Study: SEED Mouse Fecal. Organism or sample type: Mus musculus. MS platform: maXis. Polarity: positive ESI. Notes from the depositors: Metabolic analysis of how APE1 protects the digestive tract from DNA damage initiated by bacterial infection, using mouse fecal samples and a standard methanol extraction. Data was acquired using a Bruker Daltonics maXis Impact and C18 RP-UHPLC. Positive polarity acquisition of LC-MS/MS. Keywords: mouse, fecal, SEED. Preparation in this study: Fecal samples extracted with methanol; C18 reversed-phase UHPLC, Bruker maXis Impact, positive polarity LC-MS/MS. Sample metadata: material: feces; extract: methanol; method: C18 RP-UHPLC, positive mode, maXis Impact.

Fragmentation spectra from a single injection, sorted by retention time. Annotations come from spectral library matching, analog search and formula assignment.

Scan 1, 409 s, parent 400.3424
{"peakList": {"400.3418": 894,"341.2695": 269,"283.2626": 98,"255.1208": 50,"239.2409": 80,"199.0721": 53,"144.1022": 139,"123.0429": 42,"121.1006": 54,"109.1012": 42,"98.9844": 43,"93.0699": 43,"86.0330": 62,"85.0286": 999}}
[M+H]+ of CAR 16:0, C23H45NO4 (rule-based lipid annotation).
Peak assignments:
- 85.0286 C4H5O2+
- 93.0699 C7H9+
- 109.1012 C8H13+
- 121.1006 C9H13+
- 144.1022 C7H14NO2+
- 283.2626 C18H35O2+
- 341.2695 C20H37O4+ (loss of C3H9N)
- 400.3418 C23H46NO4+ (precursor)

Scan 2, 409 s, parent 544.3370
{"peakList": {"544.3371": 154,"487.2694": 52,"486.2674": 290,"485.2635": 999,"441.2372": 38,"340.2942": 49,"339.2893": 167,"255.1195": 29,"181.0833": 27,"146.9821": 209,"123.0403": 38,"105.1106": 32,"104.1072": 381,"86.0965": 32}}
Ion C26H52NNaO7P+, likely [M+Na]+ of C26H52NO7P; structure open. Likely class: Glycerophospholipids.
Peak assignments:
- 104.1072 C5H14NO+
- 146.9821 C2H5NaO4P+
- 485.2635 C23H43NaO7P+ (loss of C3H9N)
- 544.3371 C26H52NNaO7P+ (precursor)

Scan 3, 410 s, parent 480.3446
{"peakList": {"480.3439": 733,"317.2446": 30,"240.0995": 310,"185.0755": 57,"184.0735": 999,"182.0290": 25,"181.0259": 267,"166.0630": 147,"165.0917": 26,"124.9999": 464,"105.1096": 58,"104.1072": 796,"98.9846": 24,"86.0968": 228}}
The ion is C24H51NO6P+. Likely class: Glycerophospholipids.
Peak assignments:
- 86.0968 C5H12N+
- 104.1072 C5H14NO+
- 124.9999 C2H6O4P+
- 166.0630 C5H13NO3P+
- 181.0259 C5H10O5P+
- 184.0735 C5H15NO4P+
- 240.0995 C8H19NO5P+
- 480.3439 C24H51NO6P+ (precursor)

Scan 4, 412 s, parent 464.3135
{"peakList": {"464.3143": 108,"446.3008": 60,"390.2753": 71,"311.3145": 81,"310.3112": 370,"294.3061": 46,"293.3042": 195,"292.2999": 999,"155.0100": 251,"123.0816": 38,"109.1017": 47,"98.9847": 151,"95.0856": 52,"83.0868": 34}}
Ion C23H47NO6P+, likely [M+H]+ of C23H46NO6P; structure open. Likely class: Glycerophospholipids.
Possible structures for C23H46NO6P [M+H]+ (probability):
- 14% CCCCCC=CCC=CCCCCCCCCNCCOP(=O)(O)OCC(O)CO (in silico)
- 86% something else
Peak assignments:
- 95.0856 C7H11+
- 98.9847 H4O4P+
- 109.1017 C8H13+
- 155.0100 C3H8O5P+
- 292.2999 C20H38N+
- 310.3112 C20H40NO+
- 464.3143 C23H47NO6P+ (precursor)

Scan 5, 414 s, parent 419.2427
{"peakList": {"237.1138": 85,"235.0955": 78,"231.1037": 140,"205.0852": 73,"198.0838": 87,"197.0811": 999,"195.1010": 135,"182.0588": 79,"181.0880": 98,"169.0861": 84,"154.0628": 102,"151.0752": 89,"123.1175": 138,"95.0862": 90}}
The ion is C24H35O6+. Likely class: Prenol lipids.
Peak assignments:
- 95.0862 C7H11+
- 123.1175 C9H15+
- 151.0752 C9H11O2+
- 154.0628 C8H10O3+•
- 169.0861 C9H13O3+
- 197.0811 C10H13O4+
- 237.1138 C13H17O4+

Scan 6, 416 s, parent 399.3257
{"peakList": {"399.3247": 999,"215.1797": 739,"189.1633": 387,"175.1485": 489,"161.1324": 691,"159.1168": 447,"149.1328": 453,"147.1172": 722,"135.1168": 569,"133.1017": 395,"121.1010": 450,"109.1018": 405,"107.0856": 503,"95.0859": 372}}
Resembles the [M+H-2H2O]+ spectrum of 5beta-Cholestane-3alpha,7alpha,26-triol (CC(CO)CCCC(C)C1CCC2C3C(O)CC4CC(O)CCC4(C)C3CCC12C, m/z 385.3465); the precursor differs by +O -H2. 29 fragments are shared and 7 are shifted. That gives C27H43O2+. Most simply CH2 oxidized to a carbonyl, position undetermined. Treat the relationship as a lead only.
Peak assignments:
- 95.0859 C7H11+
- 107.0856 C8H11+
- 109.1018 C8H13+
- 121.1010 C9H13+
- 133.1017 C10H13+
- 135.1168 C10H15+
- 147.1172 C11H15+
- 149.1328 C11H17+
- 159.1168 C12H15+
- 161.1324 C12H17+
- 175.1485 C13H19+
- 215.1797 C16H23+
- 399.3247 C27H43O2+ (precursor)

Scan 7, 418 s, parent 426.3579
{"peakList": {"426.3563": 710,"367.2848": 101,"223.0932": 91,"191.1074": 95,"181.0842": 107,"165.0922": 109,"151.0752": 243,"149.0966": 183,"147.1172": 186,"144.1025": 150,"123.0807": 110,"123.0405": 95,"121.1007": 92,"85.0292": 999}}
acylcarnitine; CAR 18:1; C25H47NO4; [M+H]+.
Peak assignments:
- 85.0292 C4H5O2+
- 121.1007 C9H13+
- 123.0807 C8H11O+
- 144.1025 C7H14NO2+
- 147.1172 C11H15+
- 149.0966 C10H13O+
- 151.0752 C9H11O2+
- 165.0922 C10H13O2+
- 191.1074 C12H15O2+
- 367.2848 C22H39O4+ (loss of C3H9N)
- 426.3563 C25H48NO4+ (precursor)

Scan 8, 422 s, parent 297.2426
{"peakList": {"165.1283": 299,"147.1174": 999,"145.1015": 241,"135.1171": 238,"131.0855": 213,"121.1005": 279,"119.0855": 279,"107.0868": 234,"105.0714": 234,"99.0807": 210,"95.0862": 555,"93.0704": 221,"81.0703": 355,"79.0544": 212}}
The ion is C18H33O3+.
Peak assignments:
- 79.0544 C6H7+
- 81.0703 C6H9+
- 93.0704 C7H9+
- 95.0862 C7H11+
- 99.0807 C6H11O+
- 107.0868 C8H11+
- 119.0855 C9H11+
- 131.0855 C10H11+
- 135.1171 C10H15+
- 145.1015 C11H13+
- 147.1174 C11H15+
- 165.1283 C11H17O+

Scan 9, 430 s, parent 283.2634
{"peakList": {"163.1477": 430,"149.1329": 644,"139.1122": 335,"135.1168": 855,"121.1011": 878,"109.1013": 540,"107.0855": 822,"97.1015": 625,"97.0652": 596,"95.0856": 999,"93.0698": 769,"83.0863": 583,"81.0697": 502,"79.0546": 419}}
Ion C18H35O2+, likely [M+H]+ of C18H34O2; structure open. Likely class: Fatty Acyls.
Peak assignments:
- 79.0546 C6H7+
- 81.0697 C6H9+
- 83.0863 C6H11+
- 93.0698 C7H9+
- 95.0856 C7H11+
- 97.0652 C6H9O+
- 97.1015 C7H13+
- 107.0855 C8H11+
- 109.1013 C8H13+
- 121.1011 C9H13+
- 135.1168 C10H15+
- 139.1122 C9H15O+
- 149.1329 C11H17+

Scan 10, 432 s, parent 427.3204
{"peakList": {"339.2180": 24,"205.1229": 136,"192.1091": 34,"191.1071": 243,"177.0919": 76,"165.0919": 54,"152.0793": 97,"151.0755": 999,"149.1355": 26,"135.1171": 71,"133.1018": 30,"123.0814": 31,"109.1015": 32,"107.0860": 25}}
Tentative composition C28H43O3+. Likely class: Prenol lipids.
Possible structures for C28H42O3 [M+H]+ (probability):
- 30% 13'-Hydroxy-gamma-tocotrienol, CC(=CCCC(C)=CCCC(C)=CCCC1(C)CCc2cc(O)c(C)c(C)c2O1)CO
- 70% something else
Peak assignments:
- 135.1171 C10H15+
- 151.0755 C9H11O2+
- 165.0919 C10H13O2+
- 177.0919 C11H13O2+
- 191.1071 C12H15O2+
- 205.1229 C13H17O2+

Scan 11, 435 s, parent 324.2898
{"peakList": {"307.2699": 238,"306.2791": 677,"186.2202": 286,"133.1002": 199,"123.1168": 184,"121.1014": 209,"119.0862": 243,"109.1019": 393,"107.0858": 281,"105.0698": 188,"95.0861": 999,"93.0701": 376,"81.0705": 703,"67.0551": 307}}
The ion is C20H38NO2+.
Peak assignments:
- 67.0551 C5H7+
- 81.0705 C6H9+
- 93.0701 C7H9+
- 95.0861 C7H11+
- 105.0698 C8H9+
- 107.0858 C8H11+
- 109.1019 C8H13+
- 119.0862 C9H11+
- 121.1014 C9H13+
- 123.1168 C9H15+
- 306.2791 C20H36NO+ (loss of H2O)

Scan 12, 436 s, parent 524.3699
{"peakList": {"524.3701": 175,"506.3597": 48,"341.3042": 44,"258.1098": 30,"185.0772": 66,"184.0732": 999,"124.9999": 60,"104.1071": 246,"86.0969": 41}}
lysophosphatidylcholine; LPC 18:0; C26H54NO7P; [M+H]+. Branching and the place of the chain on the backbone are not determined.
Peak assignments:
- 86.0969 C5H12N+
- 104.1071 C5H14NO+
- 124.9999 C2H6O4P+
- 184.0732 C5H15NO4P+
- 341.3042 C21H41O3+
- 506.3597 C26H53NO6P+ (loss of H2O)
- 524.3701 C26H55NO7P+ (precursor)

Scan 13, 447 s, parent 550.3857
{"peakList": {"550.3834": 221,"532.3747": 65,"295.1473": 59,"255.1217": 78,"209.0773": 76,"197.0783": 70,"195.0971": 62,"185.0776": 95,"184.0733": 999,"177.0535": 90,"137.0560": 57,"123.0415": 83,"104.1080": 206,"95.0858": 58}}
Level 3: LPC 20:1 | C28H56NO7P | [M+H]+. The chain is known only by its carbons and double bonds.
Peak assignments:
- 95.0858 C7H11+
- 104.1080 C5H14NO+
- 184.0733 C5H15NO4P+
- 550.3834 C28H57NO7P+ (precursor)

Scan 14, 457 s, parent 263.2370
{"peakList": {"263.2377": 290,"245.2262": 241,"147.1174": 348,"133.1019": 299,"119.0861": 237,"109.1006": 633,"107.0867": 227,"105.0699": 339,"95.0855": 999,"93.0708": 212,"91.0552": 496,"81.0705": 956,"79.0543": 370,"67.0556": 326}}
The ion is C18H31O+. Likely class: Fatty Acyls.
Peak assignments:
- 79.0543 C6H7+
- 81.0705 C6H9+
- 91.0552 C7H7+
- 93.0708 C7H9+
- 95.0855 C7H11+
- 105.0699 C8H9+
- 107.0867 C8H11+
- 109.1006 C8H13+
- 119.0861 C9H11+
- 133.1019 C10H13+
- 147.1174 C11H15+
- 245.2262 C18H29+ (loss of H2O)
- 263.2377 C18H31O+ (precursor)

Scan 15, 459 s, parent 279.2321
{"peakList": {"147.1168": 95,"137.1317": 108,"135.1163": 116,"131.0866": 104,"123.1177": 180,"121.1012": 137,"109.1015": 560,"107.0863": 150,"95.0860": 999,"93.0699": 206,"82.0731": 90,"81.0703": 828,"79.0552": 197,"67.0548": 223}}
C18H30O2, seen as [M+H]+: FA 18:3. Belongs to fatty acid.
Peak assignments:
- 67.0548 C5H7+
- 79.0552 C6H7+
- 81.0703 C6H9+
- 93.0699 C7H9+
- 95.0860 C7H11+
- 107.0863 C8H11+
- 109.1015 C8H13+
- 121.1012 C9H13+
- 123.1177 C9H15+
- 131.0866 C10H11+
- 135.1163 C10H15+
- 147.1168 C11H15+

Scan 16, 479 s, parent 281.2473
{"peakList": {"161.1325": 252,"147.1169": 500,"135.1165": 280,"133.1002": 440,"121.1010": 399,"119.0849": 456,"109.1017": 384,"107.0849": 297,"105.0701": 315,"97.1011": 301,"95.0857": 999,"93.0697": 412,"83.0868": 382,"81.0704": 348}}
The ion is C18H33O2+.
Peak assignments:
- 81.0704 C6H9+
- 93.0697 C7H9+
- 95.0857 C7H11+
- 97.1011 C7H13+
- 105.0701 C8H9+
- 107.0849 C8H11+
- 109.1017 C8H13+
- 121.1010 C9H13+
- 135.1165 C10H15+
- 147.1169 C11H15+

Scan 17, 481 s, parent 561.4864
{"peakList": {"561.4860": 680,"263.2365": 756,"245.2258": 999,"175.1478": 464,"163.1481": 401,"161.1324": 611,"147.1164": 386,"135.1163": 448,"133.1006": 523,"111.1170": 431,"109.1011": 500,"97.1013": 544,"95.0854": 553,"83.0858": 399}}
The ion is C36H65O4+. Likely class: Fatty Acyls.
Peak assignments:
- 83.0858 C6H11+
- 95.0854 C7H11+
- 97.1013 C7H13+
- 109.1011 C8H13+
- 111.1170 C8H15+
- 135.1163 C10H15+
- 147.1164 C11H15+
- 161.1324 C12H17+
- 163.1481 C12H19+
- 175.1478 C13H19+
- 245.2258 C18H29+
- 263.2365 C18H31O+
- 561.4860 C36H65O4+ (precursor)

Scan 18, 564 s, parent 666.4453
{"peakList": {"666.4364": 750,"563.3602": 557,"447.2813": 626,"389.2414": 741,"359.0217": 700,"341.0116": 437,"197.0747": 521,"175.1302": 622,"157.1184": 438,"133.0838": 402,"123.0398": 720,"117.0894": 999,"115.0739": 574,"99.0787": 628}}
No confident match or formula.

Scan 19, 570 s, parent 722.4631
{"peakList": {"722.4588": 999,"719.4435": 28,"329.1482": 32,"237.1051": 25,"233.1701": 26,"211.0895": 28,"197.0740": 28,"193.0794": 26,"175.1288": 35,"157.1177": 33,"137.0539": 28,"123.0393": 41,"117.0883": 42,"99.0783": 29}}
Unassigned.

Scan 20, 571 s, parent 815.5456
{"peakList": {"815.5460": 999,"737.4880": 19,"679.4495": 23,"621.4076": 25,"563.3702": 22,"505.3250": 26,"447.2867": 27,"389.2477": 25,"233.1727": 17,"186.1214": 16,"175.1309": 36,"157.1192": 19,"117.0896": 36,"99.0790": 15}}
Unknown.

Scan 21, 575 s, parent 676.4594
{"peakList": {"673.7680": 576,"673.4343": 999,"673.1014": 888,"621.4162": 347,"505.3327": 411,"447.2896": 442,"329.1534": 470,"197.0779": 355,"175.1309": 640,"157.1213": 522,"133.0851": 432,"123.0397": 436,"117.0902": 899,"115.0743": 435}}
No annotation.

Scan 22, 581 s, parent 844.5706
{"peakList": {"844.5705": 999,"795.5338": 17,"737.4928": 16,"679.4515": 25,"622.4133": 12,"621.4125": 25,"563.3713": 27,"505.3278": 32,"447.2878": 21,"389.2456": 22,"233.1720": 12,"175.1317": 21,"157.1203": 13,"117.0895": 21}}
No confident match or formula.

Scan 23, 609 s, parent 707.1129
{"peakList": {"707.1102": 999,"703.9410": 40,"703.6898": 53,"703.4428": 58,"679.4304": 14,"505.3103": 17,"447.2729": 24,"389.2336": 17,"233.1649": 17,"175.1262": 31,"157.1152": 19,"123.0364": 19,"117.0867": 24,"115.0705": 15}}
Unassigned.

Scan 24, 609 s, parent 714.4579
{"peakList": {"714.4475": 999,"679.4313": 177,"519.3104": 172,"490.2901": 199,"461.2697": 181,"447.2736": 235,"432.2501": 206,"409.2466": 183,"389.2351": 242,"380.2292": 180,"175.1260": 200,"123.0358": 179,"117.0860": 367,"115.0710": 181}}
No annotation.

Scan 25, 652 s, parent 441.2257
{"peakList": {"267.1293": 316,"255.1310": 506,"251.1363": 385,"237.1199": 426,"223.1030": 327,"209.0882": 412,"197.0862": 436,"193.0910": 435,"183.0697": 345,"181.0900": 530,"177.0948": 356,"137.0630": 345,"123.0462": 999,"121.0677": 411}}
Not annotated.

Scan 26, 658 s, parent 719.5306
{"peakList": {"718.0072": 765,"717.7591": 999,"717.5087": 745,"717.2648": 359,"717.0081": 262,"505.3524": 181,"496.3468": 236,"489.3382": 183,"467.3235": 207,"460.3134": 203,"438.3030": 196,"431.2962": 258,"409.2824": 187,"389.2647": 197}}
Not annotated.

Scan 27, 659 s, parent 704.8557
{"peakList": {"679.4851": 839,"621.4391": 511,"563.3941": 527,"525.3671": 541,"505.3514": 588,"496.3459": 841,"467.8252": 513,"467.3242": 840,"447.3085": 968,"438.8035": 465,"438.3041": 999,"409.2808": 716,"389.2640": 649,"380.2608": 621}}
Unknown.

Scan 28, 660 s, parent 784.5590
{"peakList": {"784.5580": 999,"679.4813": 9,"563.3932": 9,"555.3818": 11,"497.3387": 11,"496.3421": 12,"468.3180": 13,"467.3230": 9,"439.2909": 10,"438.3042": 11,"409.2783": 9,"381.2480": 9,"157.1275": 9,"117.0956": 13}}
Not annotated.

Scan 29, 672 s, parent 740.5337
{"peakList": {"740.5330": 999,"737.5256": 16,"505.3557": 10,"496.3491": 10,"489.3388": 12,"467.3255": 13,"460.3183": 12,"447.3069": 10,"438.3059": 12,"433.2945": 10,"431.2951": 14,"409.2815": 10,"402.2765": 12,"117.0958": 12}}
Unassigned.

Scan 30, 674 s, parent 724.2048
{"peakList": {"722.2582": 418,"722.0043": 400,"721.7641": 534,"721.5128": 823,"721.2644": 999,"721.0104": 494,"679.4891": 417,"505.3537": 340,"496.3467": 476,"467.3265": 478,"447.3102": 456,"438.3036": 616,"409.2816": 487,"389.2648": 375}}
Not annotated.

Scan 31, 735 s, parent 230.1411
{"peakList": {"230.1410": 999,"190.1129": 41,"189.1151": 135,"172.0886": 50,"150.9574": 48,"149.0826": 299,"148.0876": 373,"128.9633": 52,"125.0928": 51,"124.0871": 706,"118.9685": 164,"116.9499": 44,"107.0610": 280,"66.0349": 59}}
The ion is C12H16N5+.
Peak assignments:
- 66.0349 C4H4N+
- 107.0610 C6H7N2+
- 124.0871 C6H10N3+
- 148.0876 C8H10N3+ (loss of C4H6N2)
- 149.0826 C7H9N4+ (loss of C5H7N)
- 189.1151 C10H13N4+ (loss of C2H3N)
- 230.1410 C12H16N5+ (precursor)
